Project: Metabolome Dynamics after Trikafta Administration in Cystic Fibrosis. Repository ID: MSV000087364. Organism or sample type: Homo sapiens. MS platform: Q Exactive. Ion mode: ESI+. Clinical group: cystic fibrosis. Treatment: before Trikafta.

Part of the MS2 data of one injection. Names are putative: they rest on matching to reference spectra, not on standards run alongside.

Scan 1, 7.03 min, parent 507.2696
55.9828 55
57.0702 111 C4H9+
61.0099 62
71.0857 113 C5H11+
76.0526 71
84.9030 66
134.8460 75
176.9926 161 C3H7NaO5P+
195.0027 396 C3H9NaO6P+
257.1600 76
313.2733 191 C19H37O3+
435.6975 74
489.2610 95 C22H43NaO8P+
507.2671 999 C22H45NaO9P+ precursor
-> Ion formula probably C22H45NaO9P+. Class: Glycerophospholipids.

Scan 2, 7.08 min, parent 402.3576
55.0544 28
57.0701 165 C4H9+
60.0809 24
67.0543 24
69.0699 30
71.0856 91 C5H11+
73.0284 23
81.0701 29
83.0854 34
85.0284 236 C4H5O2+
85.1011 42 C6H13+
86.0316 56
95.0856 56 C7H11+
283.2629 999 C18H35O2+
402.3565 487 C23H48NO4+ precursor
-> The ion is C23H48NO4+.

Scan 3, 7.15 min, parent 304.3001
57.0701 102 C4H9+
71.0855 40 C5H11+
80.0494 644 C5H6N+
85.1011 19
304.2996 999 C21H38N+ precursor
-> [M]+ of C21H38N: Cetylpyridinium, CCCCCCCCCCCCCCCC[n+]1ccccc1, or an isomer much like it. Class: Pyridines and derivatives.
Structure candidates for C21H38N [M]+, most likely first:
- Cetylpyridinium, CCCCCCCCCCCCCCCC[n+]1ccccc1, p=0.98
- none of these, p=0.02

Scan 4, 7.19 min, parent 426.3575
57.0337 22
60.0810 109 C3H10N+
69.0700 29
85.0284 999 C4H5O2+
95.0855 21
144.1017 28
426.3573 500 C25H48NO4+ precursor
-> The ion is C25H48NO4+. Class: Fatty Acyls.

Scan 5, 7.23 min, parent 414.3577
57.0337 40 C3H5O+
60.0810 102 C3H10N+
85.0284 999 C4H5O2+
165.8913 32
381.7763 35
390.8195 31
414.3562 438 C24H48NO4+ precursor
-> The ion is C24H48NO4+. Class: Fatty Acyls.

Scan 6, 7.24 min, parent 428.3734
55.0545 276 C4H7+
57.0701 74 C4H9+
67.0543 97 C5H7+
69.0700 221 C5H9+
73.0285 53 C3H5O2+
73.9330 22
81.0699 97 C6H9+
83.0856 125 C6H11+
93.0699 42 C7H9+
95.0855 113 C7H11+
97.1012 52 C7H13+
99.0442 46 C5H7O2+
109.1012 56 C8H13+
121.1007 25
123.1171 28
135.1170 35
144.9404 25
168.1764 28
279.0322 23
309.2784 999 C20H37O2+
319.0875 27
428.3723 656 C25H50NO4+ precursor
-> The ion is C25H50NO4+.
Structure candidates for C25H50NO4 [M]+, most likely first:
- CCCCCCCCC=CCCCCCCCC(=O)OCC[N+](C)(CCO)CCO, p=0.21
- CCCCCCCCC=CCCCCCCCC(=O)OCC[N+](C)(C)CC(O)CO, p=0.04
- none of these, p=0.75

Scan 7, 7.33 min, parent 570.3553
60.0810 48 C3H10N+
86.0964 360 C5H12N+
98.9841 24
124.9998 205 C2H6O4P+
184.0733 999 C5H15NO4P+
570.3502 35 C30H53NO7P+ precursor
-> The ion is C30H53NO7P+. Class: Glycerophospholipids.

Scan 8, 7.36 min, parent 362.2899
55.0545 90 C4H7+
57.0700 63 C4H9+
67.0543 291 C5H7+
69.0700 236 C5H9+
71.0856 70 C5H11+
79.0543 42 C6H7+
81.0699 449 C6H9+
83.0855 125 C6H11+
85.1013 33
91.0543 29
93.0703 32
95.0855 622 C7H11+
97.1011 108 C7H13+
109.1012 259 C8H13+
111.1168 68 C8H15+
119.0856 27
121.1011 58 C9H13+
123.1166 126 C9H15+
125.1331 46 C9H17+
135.1170 32
137.0956 27
137.1326 90 C10H17+
207.2112 119
217.1949 138 C16H25+
235.2056 156 C16H27O+
253.2154 52 C16H29O2+
271.2264 44 C16H31O3+
327.2527 999 C19H35O4+
-> C19H40NO5+; most likely C19H36O5 as [M+NH4]+. No structure assigned.

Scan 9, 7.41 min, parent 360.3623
58.0654 412 C3H8N+
91.0542 999 C7H7+
268.2996 254 C18H38N+
360.3619 858 C25H46N+ precursor
-> [M]+ of C25H46N: Cetalkonium, CCCCCCCCCCCCCCCC[N+](C)(C)Cc1ccccc1, or an isomer much like it. Class: Benzene and substituted derivatives.
Structure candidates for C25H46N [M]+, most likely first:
- Cetalkonium, CCCCCCCCCCCCCCCC[N+](C)(C)Cc1ccccc1, p=0.97
- none of these, p=0.03

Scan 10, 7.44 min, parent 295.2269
55.0545 130 C4H7+
67.0542 297 C5H7+
69.0700 107 C5H9+
71.0855 373 C5H11+
79.0542 334 C6H7+
81.0333 113 C5H5O+
81.0698 402 C6H9+
83.0491 95 C5H7O+
83.0853 78 C6H11+
91.0542 189 C7H7+
93.0699 502 C7H9+
95.0488 64 C6H7O+
95.0855 313 C7H11+
97.0648 87 C6H9O+
99.0804 350 C6H11O+
105.0698 145 C8H9+
107.0855 199 C8H11+
109.1011 104 C8H13+
119.0857 106 C9H11+
121.1012 309 C9H13+
133.1009 60 C10H13+
135.1167 310 C10H15+
137.0965 58 C9H13O+
149.1320 106 C11H17+
151.1116 116 C10H15O+
161.1333 72 C12H17+
179.1429 999 C12H19O+
277.2161 520 C18H29O2+
-> C18H31O3+; most likely C18H30O3 as [M+H]+. No structure assigned.

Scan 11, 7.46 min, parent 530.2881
55.0181 107 C3H3O+
57.0338 521 C3H5O+
57.0700 49 C4H9+
67.0543 287 C5H7+
69.0700 174 C5H9+
70.9473 63
79.0543 308 C6H7+
81.0698 205 C6H9+
91.0543 465 C7H7+
93.0698 215 C7H9+
95.0855 184 C7H11+
103.0389 999 C4H7O3+
105.0700 232 C8H9+
107.0856 87 C8H11+
109.1013 65 C8H13+
117.0697 80 C9H9+
119.0855 206 C9H11+
121.1012 76 C9H13+
131.0861 96 C10H11+
133.1011 142 C10H13+
157.0497 130 C7H9O4+
157.1015 119 C12H13+
203.1793 163 C15H23+
269.2253 117 C20H29+
276.8867 63
286.1505 57
358.0937 65
389.2677 927 C24H37O4+
-> The ion is C26H45NO8P+. Class: Glycerophospholipids.

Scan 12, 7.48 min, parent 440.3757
53.9157 35
57.0700 78 C4H9+
60.0809 61 C3H10N+
69.0700 66 C5H9+
71.0856 65 C5H11+
85.0284 999 C4H5O2+
85.1011 51 C6H13+
87.0438 78 C4H7O2+
89.0598 144
105.1051 42
127.0196 38
133.0859 121
165.9474 43
245.2048 50
266.2459 43
279.2681 69 C19H35O+
297.2785 70 C19H37O2+
300.7018 63
381.2994 165 C23H41O4+
423.3295 92
440.3732 519 C26H50NO4+ precursor
-> CAR 19:1, C26H49NO4, [M+H]+; acylcarnitine by its class-specific fragments.

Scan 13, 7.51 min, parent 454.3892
57.0337 38
57.0701 26
60.0810 108 C3H10N+
69.0699 22
83.0853 24
85.0284 999 C4H5O2+
454.3887 537 C27H52NO4+ precursor
-> Fragments are those of a acylcarnitine. Mass fits CAR 20:1, C27H51NO4, as [M+H]+.

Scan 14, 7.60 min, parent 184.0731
55.0144 22
57.9932 24
60.0810 167 C3H10N+ protonated trimethylamine
78.9059 32
86.0964 799 C5H12N+
98.9841 92 H4O4P+
124.9999 602 C2H6O4P+
136.9034 36
184.0734 999 C5H15NO4P+ precursor
-> C5H15NO4P, seen as [M]+; assigned to Phosphocholine, C[N+](C)(C)CCOP(=O)([O-])O.
Structure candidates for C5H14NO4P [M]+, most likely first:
- Phosphocholine, C[N+](C)(C)CCOP(=O)([O-])O, p=0.96
- none of these, p=0.04

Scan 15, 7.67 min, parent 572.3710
60.0809 57 C3H10N+
71.0730 24
86.0964 353 C5H12N+
98.9841 23
104.1071 36
124.9998 235 C2H6O4P+
184.0733 999 C5H15NO4P+
572.3705 51 C30H55NO7P+ precursor
-> Fragments are those of a lysophosphatidylcholine. Mass fits LPC 22:4, C30H54NO7P, as [M+H]+.

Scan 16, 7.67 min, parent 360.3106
55.0544 70 C4H7+
56.0497 84 C3H6N+
57.0701 85 C4H9+
60.0446 999 C2H6NO+
67.0542 109 C5H7+
69.0701 110 C5H9+
70.0652 43 C4H8N+
79.0542 90 C6H7+
81.0698 85 C6H9+
82.0651 93 C5H8N+
83.0492 45 C5H7O+
83.0854 83 C6H11+
86.0600 141 C4H8NO+
93.0697 94 C7H9+
95.0854 91 C7H11+
96.0808 53 C6H10N+
102.0549 155 C4H8NO2+
109.1011 44 C8H13+
121.1012 42 C9H13+
252.2677 65 C17H34N+
264.2682 440 C18H34N+
265.2523 126 C18H33O+
282.2790 586 C18H36NO+
300.2896 72 C18H38NO2+
306.2790 66 C20H36NO+
324.2889 197 C20H38NO2+
342.2999 918 C20H40NO3+
360.3106 101 C20H42NO4+ precursor
-> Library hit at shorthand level: Cer 20:0;O3 | C20H41NO4 | [M+H]+. (ceramide)

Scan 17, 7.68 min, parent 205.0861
57.0701 112 C4H9+
65.0387 31
121.0284 100 C7H5O2+
121.0396 32
149.0234 999 C8H5O3+
-> C12H13O3+; most likely C12H12O3 as [M+H]+. No structure assigned. Class: Benzene and substituted derivatives.
Structure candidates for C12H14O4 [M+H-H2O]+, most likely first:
- Monobutyl phthalate, CCCCOC(=O)c1ccccc1C(=O)O, p=0.16
- Diethyl phthalate, CCOC(=O)c1ccccc1C(=O)OCC, p=0.03
- none of these, p=0.81

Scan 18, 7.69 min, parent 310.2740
55.0545 28
56.0498 49 C3H6N+
57.0338 30
60.0446 53 C2H6NO+
67.0544 30
69.0700 38
79.0542 54 C6H7+
81.0698 76 C6H9+
81.8801 23
82.0651 186 C5H8N+
91.0545 28
93.0700 51 C7H9+
95.0727 38
95.0856 48 C7H11+
96.0812 29
105.0335 104 C7H5O+
121.1011 43 C9H13+
181.9751 23
222.7960 22
238.2530 77 C16H32N+
250.2526 999 C17H32N+
265.1591 138
280.2635 33
292.2638 82 C19H34NO+
-> C19H36NO2+; most likely C19H37NO3 as [M+H-H2O]+. No structure assigned. Class: Sphingolipids.

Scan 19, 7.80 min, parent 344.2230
67.0545 100 C5H7+
69.0701 292 C5H9+
81.0699 166 C6H9+
93.0700 206 C7H9+
95.0858 107 C7H11+
107.0859 112 C8H11+
109.1013 206 C8H13+
119.0858 78 C9H11+
135.1170 160 C10H15+
138.0548 108 C7H8NO2+
162.0561 123
166.0521 76
176.0695 81
204.1030 263
214.0863 120 C13H12NO2+
222.1134 96 C12H16NO3+
226.1236 76 C15H16NO+
228.1022 256 C14H14NO2+
244.1333 222 C15H18NO2+
258.1489 149 C16H20NO2+
270.1498 185 C17H20NO2+
283.1576 78 C18H21NO2+•
284.1639 156 C18H22NO2+
298.2170 103 C20H28NO+
312.1983 126
326.2108 344 C21H28NO2+
327.2210 340
344.2223 999 C21H30NO3+ precursor
-> C21H30NO3+; most likely C21H29NO3 as [M+H]+. No structure assigned.
Structure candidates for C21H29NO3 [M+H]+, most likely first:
- C=C(C)C1CCC(C)=CC1c1c(O)cc(CCCCC)c(N=O)c1O, p=0.25
- CCCCCC1=CC(=O)C(CC=C(C)CCC=C(C)C)=C(N=O)C1=O, p=0.05
- CCCCc1cc2c(c(N)c1C(=O)O)C1C=C(C)CCC1C(C)(C)O2, p=0.03
- none of these, p=0.67

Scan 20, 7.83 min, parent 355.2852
55.0546 189 C4H7+
57.0338 140 C3H5O+
57.0703 501 C4H9+
67.0545 279 C5H7+
69.0701 234 C5H9+
71.0857 714 C5H11+
81.0701 630 C6H9+
83.0857 319 C6H11+
85.1014 364 C6H13+
91.0544 41 C7H7+
93.0702 75 C7H9+
95.0858 726 C7H11+
97.1013 176 C7H13+
109.1016 284 C8H13+
111.1171 69 C8H15+
123.1172 113 C9H15+
125.1329 62 C9H17+
133.1011 37 C10H13+
137.1329 89 C10H17+
147.1176 44 C11H15+
155.1435 372 C10H19O+
235.2421 51 C17H31+
245.2280 113
253.2532 105 C17H33O+
263.2364 108 C18H31O+
281.2480 126 C18H33O2+
299.2581 154 C18H35O3+
355.2847 999 C21H39O4+ precursor
-> The ion is C21H39O4+.

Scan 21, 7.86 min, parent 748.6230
60.0813 61 C3H10N+
86.0966 342 C5H12N+
104.1074 38
113.0279 36
125.0001 196 C2H6O4P+
160.9169 31
184.0738 999 C5H15NO4P+
385.3096 37
435.4250 31
444.4447 32
504.9505 35
538.1550 36
690.1169 37
-> Lipid: PC O-34:0 (C42H86NO7P, [M+H]+).

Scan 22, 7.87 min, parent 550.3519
60.0812 70 C3H10N+
71.0731 37
86.0966 344 C5H12N+
98.9843 27
104.1073 28
125.0002 221 C2H6O4P+
184.0738 999 C5H15NO4P+
550.3533 43 C27H53NO8P+ precursor
-> The ion is C27H53NO8P+. Class: Glycerophospholipids.
